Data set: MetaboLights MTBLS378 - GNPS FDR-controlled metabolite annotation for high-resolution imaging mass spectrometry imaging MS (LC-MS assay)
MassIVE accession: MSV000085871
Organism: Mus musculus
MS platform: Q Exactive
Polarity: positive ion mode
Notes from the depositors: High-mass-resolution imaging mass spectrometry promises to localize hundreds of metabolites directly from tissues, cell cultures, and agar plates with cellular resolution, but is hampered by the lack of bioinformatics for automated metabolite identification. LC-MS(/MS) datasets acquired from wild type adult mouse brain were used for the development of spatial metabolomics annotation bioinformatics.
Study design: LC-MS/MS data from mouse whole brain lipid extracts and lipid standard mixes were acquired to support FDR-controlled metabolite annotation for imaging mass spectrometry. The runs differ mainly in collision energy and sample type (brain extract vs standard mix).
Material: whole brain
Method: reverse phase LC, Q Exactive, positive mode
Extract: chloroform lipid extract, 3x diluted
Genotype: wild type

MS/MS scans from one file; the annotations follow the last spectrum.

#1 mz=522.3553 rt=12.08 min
184.0733 999
522.3558 803 C26H53NO7P+ precursor
104.1073 369 C5H14NO+
86.0972 114 C5H12N+
60.0817 70 C3H10N+
125.0002 32
85.0292 31
#2 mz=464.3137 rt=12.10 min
464.3138 999 C23H47NO6P+ precursor
292.2999 332 C20H38N+
310.3103 108
446.3047 32
71.9446 30
155.0099 16
95.0862 15 C7H11+
292.3335 12
84.0815 12 C5H10N+
390.2774 11 C20H41NO4P+
#3 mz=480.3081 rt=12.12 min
339.2897 999 C21H39O3+
480.3047 448 C23H47NO7P+ precursor
95.0862 109 C7H11+
81.0707 95 C6H9+
184.0737 92
121.1018 88 C9H13+
109.1015 87 C8H13+
445.1188 86
429.0885 83
69.0708 49 C5H9+
#4 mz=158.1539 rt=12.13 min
158.1540 999 C9H20NO+ precursor
102.0918 236 C5H12NO+
57.0707 32 C4H9+
95.0857 15 C7H11+
#5 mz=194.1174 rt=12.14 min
194.1176 999 C11H16NO2+ precursor
135.0442 269 C8H7O2+
163.9730 44
154.9727 40
58.0662 35 C3H8N+
99.9325 33
#6 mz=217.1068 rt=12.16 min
173.0809 999 C8H13O4+
217.1071 856 C10H17O5+ precursor
155.0702 843 C8H11O3+
111.0443 546 C6H7O2+
129.0551 193 C6H9O3+
199.0970 116 C10H15O4+
101.0605 68 C5H9O2+
89.0604 63 C4H9O2+
83.0500 46 C5H7O+
106.0442 29
#7 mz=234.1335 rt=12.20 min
217.1071 999 C10H17O5+
173.0809 391 C8H13O4+
155.0705 195 C8H11O3+
71.0420 190
111.0446 122 C6H7O2+
71.0463 117
199.0959 38
129.0547 37
162.0865 20
89.0603 20
#8 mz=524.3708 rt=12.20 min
184.0734 999
185.0770 231
233.1537 106 C15H21O2+
86.0971 99 C5H12N+
125.0002 38

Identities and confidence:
1 (522.3553): lysophosphatidylcholine; LPC 18:1; C26H52NO7P; [M+H]+. The chain is known only by its carbons and double bonds.
2 (464.3137): C23H46NO6P, seen as [M+H]+: LPE O-18:2.
3 (480.3081): The ion is C23H47NO7P+. Likely class: Glycerophospholipids.
4 (158.1539): C9H20NO+; most likely C9H19NO as [M+H]+. No structure assigned. Confidence 0.94.
Chance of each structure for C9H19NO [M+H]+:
  0.14 N-tert-butyl-2,2-dimethylpropanamide, CC(C)(C)NC(=O)C(C)(C)C
  0.05 1-(tert-butylamino)pentan-2-one, CCCC(=O)CNC(C)(C)C
  0.05 3-(tert-butylamino)pentan-2-one, CCC(NC(C)(C)C)C(C)=O
  0.76 other
5 (194.1174): C11H16NO2+; most likely C11H15NO2 as [M+H]+. No structure assigned. Confidence 0.90.
Chance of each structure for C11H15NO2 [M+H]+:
  0.12 1,3-Benzodioxolylbutanamine, CCC(N)Cc1ccc2c(c1)OCO2
  0.07 CNC(C)Cc1cccc(C(=O)O)c1 (in silico)
  0.81 other
6 (217.1068): The ion is C10H17O5+.
7 (234.1335): The ion is C10H20NO5+. Confidence 1.00.
8 (524.3708): The ion is C26H55NO7P+. Likely class: Glycerophospholipids.
